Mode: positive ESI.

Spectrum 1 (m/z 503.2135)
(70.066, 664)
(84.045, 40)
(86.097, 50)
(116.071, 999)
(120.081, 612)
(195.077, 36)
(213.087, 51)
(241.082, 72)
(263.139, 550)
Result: Ion formula C24H31N4O8+; adduct and structure open. Class: Polypeptides. Eluted at 8.4 min.
Assigned peaks: m/z 263.139 C14H19N2O3+; m/z 241.082 C10H13N2O5+; m/z 213.087 C9H13N2O4+; m/z 120.081 C8H10N+; m/z 116.071 C5H10NO2+; m/z 86.097 C5H12N+; m/z 70.066 C4H8N+

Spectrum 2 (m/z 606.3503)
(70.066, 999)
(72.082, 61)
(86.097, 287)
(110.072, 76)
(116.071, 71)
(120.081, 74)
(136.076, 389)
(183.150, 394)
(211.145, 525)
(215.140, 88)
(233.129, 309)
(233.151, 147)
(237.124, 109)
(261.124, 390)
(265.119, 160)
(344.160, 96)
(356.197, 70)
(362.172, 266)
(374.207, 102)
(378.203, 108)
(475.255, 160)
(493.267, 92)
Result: Likely formula C30H47N5O8 ([M+H]+, ion C30H48N5O8+). Class: Polypeptides. Eluted at 8.4 min.
Assigned peaks: m/z 493.267 C24H37N4O7+ loss of C6H11NO; m/z 378.203 C19H28N3O5+; m/z 374.207 C17H30N2O7+•; m/z 362.172 C18H24N3O5+; m/z 265.119 C13H17N2O4+; m/z 261.124 C14H17N2O3+; m/z 237.124 C12H17N2O3+; m/z 233.151 C10H21N2O4+; m/z 233.129 C13H17N2O2+; m/z 215.140 C10H19N2O3+; m/z 211.145 C11H19N2O2+; m/z 183.150 C10H19N2O+; m/z 136.076 C8H10NO+; m/z 120.081 C8H10N+; m/z 116.071 C5H10NO2+; m/z 110.072 C5H8N3+; m/z 86.097 C5H12N+; m/z 72.082 C4H10N+; m/z 70.066 C4H8N+

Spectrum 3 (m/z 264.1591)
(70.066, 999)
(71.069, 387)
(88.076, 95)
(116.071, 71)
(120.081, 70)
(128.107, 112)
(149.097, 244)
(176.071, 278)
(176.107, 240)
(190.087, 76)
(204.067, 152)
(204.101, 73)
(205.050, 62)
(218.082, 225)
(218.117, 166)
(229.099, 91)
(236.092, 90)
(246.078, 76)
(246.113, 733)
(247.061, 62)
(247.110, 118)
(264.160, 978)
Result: Ion formula C15H22NO3+; adduct and structure open. Eluted at 8.4 min.
Assigned peaks: m/z 264.160 C15H22NO3+ precursor; m/z 190.087 C11H12NO2+ loss of C4H10O; m/z 176.107 C11H14NO+ loss of C4H8O2; m/z 176.071 C10H10NO2+ loss of C5H12O; m/z 149.097 C10H13O+ loss of C5H9NO2; m/z 128.107 C7H14NO+ loss of C8H8O2; m/z 120.081 C8H10N+ loss of C7H12O3; m/z 116.071 C5H10NO2+ loss of C10H12O; m/z 88.076 C4H10NO+ loss of C11H12O2; m/z 70.066 C4H8N+ loss of C11H14O3

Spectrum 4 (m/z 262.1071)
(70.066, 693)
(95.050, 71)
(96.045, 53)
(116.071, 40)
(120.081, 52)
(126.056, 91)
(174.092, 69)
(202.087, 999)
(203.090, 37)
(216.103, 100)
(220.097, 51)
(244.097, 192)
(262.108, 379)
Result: Likely formula C14H15NO4 ([M+H]+, ion C14H16NO4+). Eluted at 8.4 min.
Assigned peaks: m/z 262.108 C14H16NO4+ precursor; m/z 244.097 C14H14NO3+ loss of H2O; m/z 220.097 C12H14NO3+ loss of C2H2O; m/z 216.103 C13H14NO2+ loss of CH2O2; m/z 202.087 C12H12NO2+ loss of C2H4O2; m/z 174.092 C11H12NO+ loss of C3H4O3; m/z 126.056 C6H8NO2+ loss of C8H8O2; m/z 120.081 C8H10N+ loss of C6H6O4; m/z 96.045 C5H6NO+ loss of C9H10O3; m/z 95.050 C6H7O+ loss of C8H9NO3; m/z 70.066 C4H8N+ loss of C10H8O4

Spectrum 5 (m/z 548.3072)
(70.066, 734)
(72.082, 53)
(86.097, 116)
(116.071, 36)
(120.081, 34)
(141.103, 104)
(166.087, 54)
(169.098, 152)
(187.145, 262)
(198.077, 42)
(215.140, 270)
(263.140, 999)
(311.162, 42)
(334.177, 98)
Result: Likely formula C27H41N5O7 ([M+H]+, ion C27H42N5O7+). Class: Polypeptides. Eluted at 8.4 min.
Assigned peaks: m/z 334.177 C17H24N3O4+; m/z 311.162 C15H23N2O5+; m/z 263.140 C14H19N2O3+; m/z 215.140 C10H19N2O3+; m/z 198.077 C9H12NO4+; m/z 187.145 C9H19N2O2+; m/z 169.098 C8H13N2O2+; m/z 166.087 C9H12NO2+; m/z 141.103 C7H13N2O+; m/z 86.097 C5H12N+; m/z 72.082 C4H10N+; m/z 70.066 C4H8N+
Candidates for C27H41N5O7 [M+H]+, with the chance of each: CCC(C)C(NC(=O)C(N)C(C)O)C(=O)NC(C)C(=O)N1CCCC1C(=O)NC(Cc1ccccc1)C(=O)O (in silico): 5%; CC(C)CC(NC(=O)C(N)C(C)O)C(=O)NC(C)C(=O)N1CCCC1C(=O)NC(Cc1ccccc1)C(=O)O (in silico): 5%; something else: 90%

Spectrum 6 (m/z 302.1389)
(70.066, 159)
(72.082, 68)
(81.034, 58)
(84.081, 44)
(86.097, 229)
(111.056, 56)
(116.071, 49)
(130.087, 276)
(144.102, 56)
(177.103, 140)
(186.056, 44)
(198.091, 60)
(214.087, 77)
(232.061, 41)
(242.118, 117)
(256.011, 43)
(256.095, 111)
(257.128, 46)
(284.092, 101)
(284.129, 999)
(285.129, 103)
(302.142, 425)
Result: Ion formula C17H20NO4+; adduct and structure open. Eluted at 8.4 min.
Assigned peaks: m/z 302.142 C17H20NO4+ precursor; m/z 284.129 C17H18NO3+ loss of H2O; m/z 242.118 C15H16NO2+ loss of C2H4O2; m/z 232.061 C12H10NO4+ loss of C5H10; m/z 214.087 C13H12NO2+ loss of C4H8O2; m/z 198.091 C13H12NO+ loss of C4H8O3; m/z 186.056 C11H8NO2+ loss of C6H12O2; m/z 144.102 C7H14NO2+ loss of C10H6O2; m/z 130.087 C6H12NO2+ loss of C11H8O2; m/z 116.071 C5H10NO2+ loss of C12H10O2; m/z 86.097 C5H12N+; m/z 84.081 C5H10N+; m/z 81.034 C5H5O+; m/z 72.082 C4H10N+; m/z 70.066 C4H8N+

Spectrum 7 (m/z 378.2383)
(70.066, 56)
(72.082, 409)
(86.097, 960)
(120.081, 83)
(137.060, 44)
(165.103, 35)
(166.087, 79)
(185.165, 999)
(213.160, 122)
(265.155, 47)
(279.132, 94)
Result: Likely formula C20H31N3O4 ([M+H]+, ion C20H32N3O4+). Class: Polypeptides. Eluted at 8.5 min.
Assigned peaks: m/z 265.155 C14H21N2O3+ loss of C6H11NO; m/z 213.160 C11H21N2O2+ loss of C9H11NO2; m/z 185.165 C10H21N2O+ loss of C10H11NO3; m/z 166.087 C9H12NO2+; m/z 137.060 C8H9O2+; m/z 120.081 C8H10N+; m/z 86.097 C5H12N+; m/z 72.082 C4H10N+; m/z 70.066 C4H8N+
Candidates for C20H31N3O4 [M+H]+, with the chance of each: Ile-Val-Phe, CCC(C)C(N)C(=O)NC(C(=O)NC(Cc1ccccc1)C(=O)O)C(C)C: 44%; Leu-Val-Phe, CC(C)CC(N)C(=O)NC(C(=O)NC(Cc1ccccc1)C(=O)O)C(C)C: 4%; Val-Ile-Phe, CCC(C)C(NC(=O)C(N)C(C)C)C(=O)NC(Cc1ccccc1)C(=O)O: 3%; something else: 49%

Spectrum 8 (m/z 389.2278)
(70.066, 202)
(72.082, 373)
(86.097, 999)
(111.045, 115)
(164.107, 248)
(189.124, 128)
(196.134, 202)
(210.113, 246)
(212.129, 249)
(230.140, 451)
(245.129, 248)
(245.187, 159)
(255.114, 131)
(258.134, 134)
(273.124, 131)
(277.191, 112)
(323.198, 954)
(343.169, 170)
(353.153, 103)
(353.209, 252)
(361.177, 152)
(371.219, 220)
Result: Ion formula probably C18H33N2O7+. Eluted at 8.5 min.
Assigned peaks: m/z 371.219 C18H31N2O6+ loss of H2O; m/z 353.209 C18H29N2O5+ loss of 2 H2O; m/z 323.198 C17H27N2O4+ loss of CH6O3; m/z 273.124 C15H17N2O3+ loss of C3H16O4; m/z 258.134 C12H20NO5+ loss of C6H13NO2; m/z 245.187 C12H25N2O3+ loss of C6H8O4; m/z 230.140 C11H20NO4+ loss of C7H13NO3; m/z 212.129 C11H18NO3+ loss of C7H15NO4; m/z 210.113 C11H16NO3+ loss of C7H17NO4; m/z 196.134 C11H18NO2+ loss of C7H15NO5; m/z 189.124 C8H17N2O3+; m/z 164.107 C10H14NO+; m/z 111.045 C6H7O2+; m/z 86.097 C5H12N+; m/z 72.082 C4H10N+; m/z 70.066 C4H8N+

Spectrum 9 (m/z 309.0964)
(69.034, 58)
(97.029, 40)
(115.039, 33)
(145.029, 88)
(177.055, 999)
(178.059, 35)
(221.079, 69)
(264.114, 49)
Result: Ion formula C15H17O7+; adduct and structure open. Eluted at 8.5 min.
Assigned peaks: m/z 177.055 C10H9O3+ loss of C5H8O4; m/z 145.029 C9H5O2+ loss of C6H12O5; m/z 97.029 C5H5O2+; m/z 69.034 C4H5O+

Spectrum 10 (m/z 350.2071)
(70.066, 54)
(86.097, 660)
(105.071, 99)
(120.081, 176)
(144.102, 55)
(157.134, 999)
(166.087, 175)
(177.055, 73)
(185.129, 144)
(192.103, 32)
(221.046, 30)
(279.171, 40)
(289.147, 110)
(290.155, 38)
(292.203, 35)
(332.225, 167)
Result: Ion formula C18H28N3O4+; adduct and structure open. Eluted at 8.5 min.
Assigned peaks: m/z 185.129 C9H17N2O2+ loss of C9H11NO2; m/z 177.055 C10H9O3+ loss of C8H19N3O; m/z 166.087 C9H12NO2+ loss of C9H16N2O2; m/z 157.134 C8H17N2O+ loss of C10H11NO3; m/z 144.102 C7H14NO2+; m/z 120.081 C8H10N+; m/z 105.071 C8H9+; m/z 86.097 C5H12N+; m/z 70.066 C4H8N+

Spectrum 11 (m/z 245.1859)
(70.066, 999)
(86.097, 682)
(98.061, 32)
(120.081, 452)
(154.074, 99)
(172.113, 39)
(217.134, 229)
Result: Likely formula C12H24N2O3 ([M+H]+, ion C12H25N2O3+). Class: Carboxylic acids and derivatives. Eluted at 8.5 min.
Assigned peaks: m/z 120.081 C8H10N+ loss of C4H15NO3; m/z 86.097 C5H12N+ loss of C7H13NO3; m/z 70.066 C4H8N+ loss of C8H17NO3
Candidates for C12H24N2O3 [M+H]+, with the chance of each: Isoleucylisoleucine, CCC(C)C(N)C(=O)NC(C(=O)O)C(C)CC: 8%; H-Leu-Ile-OH, CCC(C)C(NC(=O)C(N)CC(C)C)C(=O)O: 6%; Leucylleucine, CC(C)CC(N)C(=O)NC(CC(C)C)C(=O)O: 5%; H-Ile-Leu-OH, CCC(C)C(N)C(=O)NC(CC(C)C)C(=O)O: 4%; something else: 77%

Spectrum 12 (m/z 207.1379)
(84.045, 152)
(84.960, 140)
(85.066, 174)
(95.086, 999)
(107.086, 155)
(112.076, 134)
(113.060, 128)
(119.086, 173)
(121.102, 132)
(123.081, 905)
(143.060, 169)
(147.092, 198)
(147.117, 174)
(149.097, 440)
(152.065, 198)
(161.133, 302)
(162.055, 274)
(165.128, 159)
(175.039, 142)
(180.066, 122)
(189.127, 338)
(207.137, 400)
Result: Ion formula C13H19O2+; adduct and structure open. Eluted at 8.5 min.
Assigned peaks: m/z 207.137 C13H19O2+ precursor; m/z 165.128 C11H17O+ loss of C2H2O; m/z 161.133 C12H17+ loss of CH2O2; m/z 149.097 C10H13O+ loss of C3H6O; m/z 147.117 C11H15+ loss of C2H4O2; m/z 123.081 C8H11O+ loss of C5H8O; m/z 121.102 C9H13+ loss of C4H6O2; m/z 119.086 C9H11+ loss of C4H8O2; m/z 113.060 C6H9O2+ loss of C7H10; m/z 107.086 C8H11+ loss of C5H8O2; m/z 95.086 C7H11+ loss of C6H8O2; m/z 85.066 C5H9O+ loss of C8H10O

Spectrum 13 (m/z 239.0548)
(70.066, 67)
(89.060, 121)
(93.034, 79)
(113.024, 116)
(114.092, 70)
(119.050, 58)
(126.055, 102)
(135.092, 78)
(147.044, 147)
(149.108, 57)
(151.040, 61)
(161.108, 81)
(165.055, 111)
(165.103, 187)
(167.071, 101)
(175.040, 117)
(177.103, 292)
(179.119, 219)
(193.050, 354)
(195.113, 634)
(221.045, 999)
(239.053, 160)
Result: Likely formula C11H10O6 ([M+H]+, ion C11H11O6+). Eluted at 8.5 min.
Assigned peaks: m/z 221.045 C11H9O5+ loss of H2O; m/z 193.050 C10H9O4+ loss of CH2O2; m/z 175.040 C10H7O3+ loss of CH2O2 + H2O; m/z 167.071 C9H11O3+ loss of C2O3; m/z 165.055 C9H9O3+ loss of C2H2O3; m/z 151.040 C8H7O3+ loss of C3H4O3; m/z 147.044 C9H7O2+ loss of C2H4O4; m/z 119.050 C8H7O+ loss of C3H4O5; m/z 113.024 C5H5O3+ loss of C6H6O3; m/z 93.034 C6H5O+ loss of C5H6O5

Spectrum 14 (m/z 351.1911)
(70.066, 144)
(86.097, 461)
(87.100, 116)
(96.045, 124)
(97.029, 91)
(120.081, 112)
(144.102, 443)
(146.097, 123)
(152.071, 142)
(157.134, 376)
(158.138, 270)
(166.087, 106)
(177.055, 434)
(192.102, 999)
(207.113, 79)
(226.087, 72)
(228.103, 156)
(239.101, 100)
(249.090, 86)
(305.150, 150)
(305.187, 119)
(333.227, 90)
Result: Likely formula C18H26N2O5 ([M+H]+, ion C18H27N2O5+). Class: Carboxylic acids and derivatives. Eluted at 8.5 min.
Assigned peaks: m/z 305.187 C17H25N2O3+ loss of CH2O2; m/z 305.150 C16H21N2O4+ loss of C2H6O; m/z 207.113 C11H15N2O2+ loss of C7H12O3; m/z 192.102 C11H14NO2+ loss of C7H13NO3; m/z 177.055 C10H9O3+ loss of C8H18N2O2; m/z 166.087 C9H12NO2+ loss of C9H15NO3; m/z 157.134 C8H17N2O+ loss of C10H10O4; m/z 152.071 C8H10NO2+ loss of C10H17NO3; m/z 146.097 C10H12N+; m/z 144.102 C7H14NO2+; m/z 120.081 C8H10N+; m/z 97.029 C5H5O2+; m/z 96.045 C5H6NO+; m/z 86.097 C5H12N+; m/z 70.066 C4H8N+

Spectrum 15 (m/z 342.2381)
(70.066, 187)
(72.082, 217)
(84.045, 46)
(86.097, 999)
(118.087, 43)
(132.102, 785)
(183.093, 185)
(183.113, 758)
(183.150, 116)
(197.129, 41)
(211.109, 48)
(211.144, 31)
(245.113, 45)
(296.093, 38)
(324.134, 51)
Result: Likely formula C17H31N3O4 ([M+H]+, ion C17H32N3O4+). Eluted at 8.5 min.
Assigned peaks: m/z 211.109 C10H15N2O3+ loss of C7H17NO; m/z 197.129 C10H17N2O2+ loss of C7H15NO2; m/z 183.150 C10H19N2O+ loss of C7H13NO3; m/z 183.113 C9H15N2O2+ loss of C8H17NO2; m/z 183.093 C12H11N2+ loss of C5H21NO4; m/z 132.102 C6H14NO2+; m/z 118.087 C5H12NO2+; m/z 86.097 C5H12N+; m/z 84.045 C4H6NO+; m/z 72.082 C4H10N+; m/z 70.066 C4H8N+

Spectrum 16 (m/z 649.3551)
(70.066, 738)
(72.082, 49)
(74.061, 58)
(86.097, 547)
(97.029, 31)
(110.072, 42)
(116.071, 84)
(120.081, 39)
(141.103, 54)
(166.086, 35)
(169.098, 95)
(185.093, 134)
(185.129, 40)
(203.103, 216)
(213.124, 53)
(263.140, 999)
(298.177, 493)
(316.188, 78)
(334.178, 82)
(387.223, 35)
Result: Likely formula C31H48N6O9 ([M+H]+, ion C31H49N6O9+). Class: Polypeptides. Eluted at 8.5 min.
Assigned peaks: m/z 334.178 C17H24N3O4+; m/z 316.188 C14H26N3O5+; m/z 298.177 C14H24N3O4+; m/z 263.140 C14H19N2O3+; m/z 213.124 C10H17N2O3+; m/z 203.103 C8H15N2O4+; m/z 185.129 C9H17N2O2+; m/z 185.093 C8H13N2O3+; m/z 169.098 C8H13N2O2+; m/z 141.103 C7H13N2O+; m/z 116.071 C5H10NO2+; m/z 110.072 C5H8N3+; m/z 86.097 C5H12N+; m/z 74.061 C3H8NO+; m/z 72.082 C4H10N+; m/z 70.066 C4H8N+

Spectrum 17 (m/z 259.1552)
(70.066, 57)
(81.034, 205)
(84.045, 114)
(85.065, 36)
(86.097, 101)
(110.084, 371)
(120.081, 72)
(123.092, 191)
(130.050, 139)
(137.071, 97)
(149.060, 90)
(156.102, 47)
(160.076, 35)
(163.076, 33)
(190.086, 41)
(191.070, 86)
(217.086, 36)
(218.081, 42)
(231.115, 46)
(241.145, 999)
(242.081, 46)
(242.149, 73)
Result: Formula C14H18N4O ([M+H]+), rings plus double bonds: 8. No structure assigned. Eluted at 8.5 min.
Assigned peaks: m/z 241.145 C14H17N4+ loss of H2O; m/z 137.071 C7H9N2O+ loss of C7H10N2; m/z 123.092 C7H11N2+ loss of C7H8N2O; m/z 120.081 C8H10N+ loss of C6H9N3O; m/z 86.097 C5H12N+ loss of C9H7N3O; m/z 84.045 C4H6NO+ loss of C10H13N3; m/z 81.034 C5H5O+ loss of C9H14N4; m/z 70.066 C4H8N+ loss of C10H11N3O

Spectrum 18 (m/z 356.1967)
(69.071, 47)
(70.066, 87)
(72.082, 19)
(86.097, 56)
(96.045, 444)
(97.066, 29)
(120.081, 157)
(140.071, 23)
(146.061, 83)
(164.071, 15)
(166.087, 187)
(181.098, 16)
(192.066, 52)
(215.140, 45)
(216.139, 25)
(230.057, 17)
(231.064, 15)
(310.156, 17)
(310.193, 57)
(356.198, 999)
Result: Likely formula C20H25N3O3 ([M+H]+, ion C20H26N3O3+). Class: Carboxylic acids and derivatives. Eluted at 8.5 min.
Assigned peaks: m/z 356.198 C20H26N3O3+ precursor; m/z 310.193 C19H24N3O+ loss of CH2O2; m/z 216.139 C14H18NO+ loss of C6H8N2O2; m/z 215.140 C10H19N2O3+ loss of C10H7N; m/z 192.066 C10H10NO3+ loss of C10H16N2; m/z 166.087 C9H12NO2+ loss of C11H14N2O; m/z 146.061 C9H8NO+; m/z 140.071 C7H10NO2+; m/z 120.081 C8H10N+; m/z 97.066 C6H9O+; m/z 96.045 C5H6NO+; m/z 86.097 C5H12N+; m/z 72.082 C4H10N+; m/z 70.066 C4H8N+; m/z 69.071 C5H9+

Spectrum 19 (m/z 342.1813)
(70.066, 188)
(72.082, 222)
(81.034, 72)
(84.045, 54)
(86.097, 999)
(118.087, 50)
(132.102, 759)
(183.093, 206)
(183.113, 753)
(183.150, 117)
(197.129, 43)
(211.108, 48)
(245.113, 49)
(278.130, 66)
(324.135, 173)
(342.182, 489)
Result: Formula only (level 4): C19H23N3O3, [M+H]+. Eluted at 8.5 min.
Assigned peaks: m/z 342.182 C19H24N3O3+ precursor; m/z 278.130 C17H16N3O+ loss of C2H8O2; m/z 211.108 C10H15N2O3+ loss of C9H9N; m/z 197.129 C10H17N2O2+ loss of C9H7NO; m/z 183.150 C10H19N2O+ loss of C9H5NO2; m/z 183.113 C9H15N2O2+ loss of C10H9NO; m/z 183.093 C12H11N2+ loss of C7H13NO3; m/z 132.102 C6H14NO2+; m/z 118.087 C5H12NO2+; m/z 86.097 C5H12N+; m/z 84.045 C4H6NO+; m/z 81.034 C5H5O+; m/z 72.082 C4H10N+; m/z 70.066 C4H8N+

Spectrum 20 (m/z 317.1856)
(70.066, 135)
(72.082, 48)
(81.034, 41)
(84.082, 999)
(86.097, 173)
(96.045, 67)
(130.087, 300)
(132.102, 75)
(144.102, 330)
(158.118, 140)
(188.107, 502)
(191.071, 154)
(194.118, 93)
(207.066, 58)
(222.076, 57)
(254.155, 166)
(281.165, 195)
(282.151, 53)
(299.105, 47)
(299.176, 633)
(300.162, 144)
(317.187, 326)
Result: Likely formula C18H24N2O3 ([M+H]+, ion C18H25N2O3+). Eluted at 8.5 min.
Assigned peaks: m/z 317.187 C18H25N2O3+ precursor; m/z 299.176 C18H23N2O2+ loss of H2O; m/z 282.151 C18H20NO2+ loss of H2O + NH3; m/z 254.155 C17H20NO+ loss of CH5NO2; m/z 194.118 C11H16NO2+ loss of C7H9NO; m/z 191.071 C11H11O3+ loss of C7H14N2; m/z 188.107 C12H14NO+ loss of C6H11NO2; m/z 158.118 C8H16NO2+ loss of C10H9NO; m/z 144.102 C7H14NO2+ loss of C11H11NO; m/z 132.102 C6H14NO2+ loss of C12H11NO; m/z 130.087 C6H12NO2+ loss of C12H13NO; m/z 96.045 C5H6NO+; m/z 86.097 C5H12N+; m/z 84.082 C5H10N+; m/z 81.034 C5H5O+; m/z 72.082 C4H10N+; m/z 70.066 C4H8N+

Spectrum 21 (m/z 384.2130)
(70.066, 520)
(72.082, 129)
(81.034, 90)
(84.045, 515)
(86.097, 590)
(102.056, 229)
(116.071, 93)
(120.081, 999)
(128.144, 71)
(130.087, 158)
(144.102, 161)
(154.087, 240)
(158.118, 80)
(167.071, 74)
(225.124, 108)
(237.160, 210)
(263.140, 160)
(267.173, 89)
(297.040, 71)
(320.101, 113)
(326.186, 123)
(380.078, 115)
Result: Ion formula C18H30N3O6+; adduct and structure open. Another ion of the same compound would help confirm this. Eluted at 8.5 min.
Assigned peaks: m/z 263.140 C14H19N2O3+ loss of C4H11NO3; m/z 237.160 C13H21N2O2+ loss of C5H9NO4; m/z 225.124 C11H17N2O3+ loss of C7H13NO3; m/z 167.071 C9H11O3+; m/z 158.118 C8H16NO2+; m/z 154.087 C8H12NO2+; m/z 144.102 C7H14NO2+; m/z 130.087 C6H12NO2+; m/z 128.144 C8H18N+; m/z 120.081 C8H10N+; m/z 116.071 C5H10NO2+; m/z 102.056 C4H8NO2+; m/z 86.097 C5H12N+; m/z 84.045 C4H6NO+; m/z 81.034 C5H5O+; m/z 72.082 C4H10N+; m/z 70.066 C4H8N+

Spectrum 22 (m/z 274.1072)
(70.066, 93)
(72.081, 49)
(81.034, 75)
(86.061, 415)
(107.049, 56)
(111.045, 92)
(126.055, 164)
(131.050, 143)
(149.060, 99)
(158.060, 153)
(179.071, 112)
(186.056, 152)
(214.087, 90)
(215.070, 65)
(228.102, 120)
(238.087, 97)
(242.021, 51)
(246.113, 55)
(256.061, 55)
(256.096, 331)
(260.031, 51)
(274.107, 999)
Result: Ion formula C15H16NO4+; adduct and structure open. Eluted at 8.5 min.
Assigned peaks: m/z 274.107 C15H16NO4+ precursor; m/z 246.113 C14H16NO3+ loss of CO; m/z 238.087 C15H12NO2+ loss of 2 H2O; m/z 228.102 C14H14NO2+ loss of CH2O2; m/z 214.087 C13H12NO2+ loss of C2H4O2; m/z 186.056 C11H8NO2+ loss of C4H8O2; m/z 179.071 C10H11O3+ loss of C5H5NO; m/z 158.060 C10H8NO+ loss of C5H8O3; m/z 149.060 C9H9O2+ loss of C6H7NO2; m/z 131.050 C9H7O+ loss of C6H9NO3; m/z 126.055 C6H8NO2+ loss of C9H8O2; m/z 111.045 C6H7O2+ loss of C9H9NO2; m/z 107.049 C7H7O+ loss of C8H9NO3; m/z 86.061 C4H8NO+ loss of C11H8O3; m/z 81.034 C5H5O+ loss of C10H11NO3; m/z 72.081 C4H10N+; m/z 70.066 C4H8N+

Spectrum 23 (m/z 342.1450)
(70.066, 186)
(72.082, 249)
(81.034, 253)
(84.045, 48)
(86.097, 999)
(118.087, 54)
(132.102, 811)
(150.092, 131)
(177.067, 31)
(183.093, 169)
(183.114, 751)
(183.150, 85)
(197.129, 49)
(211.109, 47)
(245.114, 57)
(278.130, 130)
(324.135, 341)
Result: Ion formula probably C18H20N3O4+. Eluted at 8.5 min.
Assigned peaks: m/z 324.135 C18H18N3O3+ loss of H2O; m/z 278.130 C17H16N3O+ loss of CH2O2 + H2O; m/z 211.109 C10H15N2O3+ loss of C8H5NO; m/z 183.114 C9H15N2O2+ loss of C9H5NO2; m/z 183.093 C12H11N2+ loss of C6H9NO4; m/z 150.092 C9H12NO+ loss of C9H8N2O3; m/z 132.102 C6H14NO2+; m/z 118.087 C5H12NO2+; m/z 86.097 C5H12N+; m/z 84.045 C4H6NO+; m/z 81.034 C5H5O+; m/z 72.082 C4H10N+; m/z 70.066 C4H8N+

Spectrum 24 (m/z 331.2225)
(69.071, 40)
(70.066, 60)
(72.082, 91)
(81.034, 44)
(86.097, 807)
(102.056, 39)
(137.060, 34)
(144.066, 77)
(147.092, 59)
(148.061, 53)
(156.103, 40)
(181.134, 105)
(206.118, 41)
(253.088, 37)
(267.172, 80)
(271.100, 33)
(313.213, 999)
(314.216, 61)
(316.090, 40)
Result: Likely formula C16H30N2O5 ([M+H]+, ion C16H31N2O5+). Eluted at 8.5 min.
Assigned peaks: m/z 313.213 C16H29N2O4+ loss of H2O; m/z 267.172 C14H23N2O3+ loss of C2H8O2; m/z 181.134 C10H17N2O+ loss of C6H14O4; m/z 148.061 C5H10NO4+ loss of C11H21NO; m/z 147.092 C9H11N2+ loss of C7H20O5; m/z 144.066 C6H10NO3+ loss of C10H21NO2; m/z 86.097 C5H12N+; m/z 81.034 C5H5O+; m/z 72.082 C4H10N+; m/z 70.066 C4H8N+

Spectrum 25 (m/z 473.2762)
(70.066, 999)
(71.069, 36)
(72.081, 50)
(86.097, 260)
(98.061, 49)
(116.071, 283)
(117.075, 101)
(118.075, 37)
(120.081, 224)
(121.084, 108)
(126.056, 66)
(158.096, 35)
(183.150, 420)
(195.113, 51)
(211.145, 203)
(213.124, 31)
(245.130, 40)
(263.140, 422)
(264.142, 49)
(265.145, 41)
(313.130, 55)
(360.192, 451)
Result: Likely formula C25H36N4O5 ([M+H]+, ion C25H37N4O5+). Class: Polypeptides. Eluted at 8.5 min.
Assigned peaks: m/z 360.192 C19H26N3O4+ loss of C6H11NO; m/z 313.130 C16H17N4O3+ loss of C9H20O2; m/z 263.140 C14H19N2O3+; m/z 245.130 C14H17N2O2+; m/z 211.145 C11H19N2O2+; m/z 195.113 C10H15N2O2+; m/z 183.150 C10H19N2O+; m/z 126.056 C6H8NO2+; m/z 120.081 C8H10N+; m/z 116.071 C5H10NO2+; m/z 98.061 C5H8NO+; m/z 86.097 C5H12N+; m/z 72.081 C4H10N+; m/z 70.066 C4H8N+
Candidates for C25H36N4O5 [M+H]+, with the chance of each: CCC(C)C(N)C(=O)N1CCCC1C(=O)N1CCCC1C(=O)NC(Cc1ccccc1)C(=O)O (in silico): 12%; CC(C)CC(N)C(=O)N1CCCC1C(=O)N1CCCC1C(=O)NC(Cc1ccccc1)C(=O)O (in silico): 6%; something else: 82%

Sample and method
Source given for the study: cereal vinegar sediment (food)
MS platform: Q Exactive HF-X
Sample metadata: material: cereal vinegar sediment; extract: 80% methanol; method: positive mode, HSS T3, Q Exactive HF-X
Project: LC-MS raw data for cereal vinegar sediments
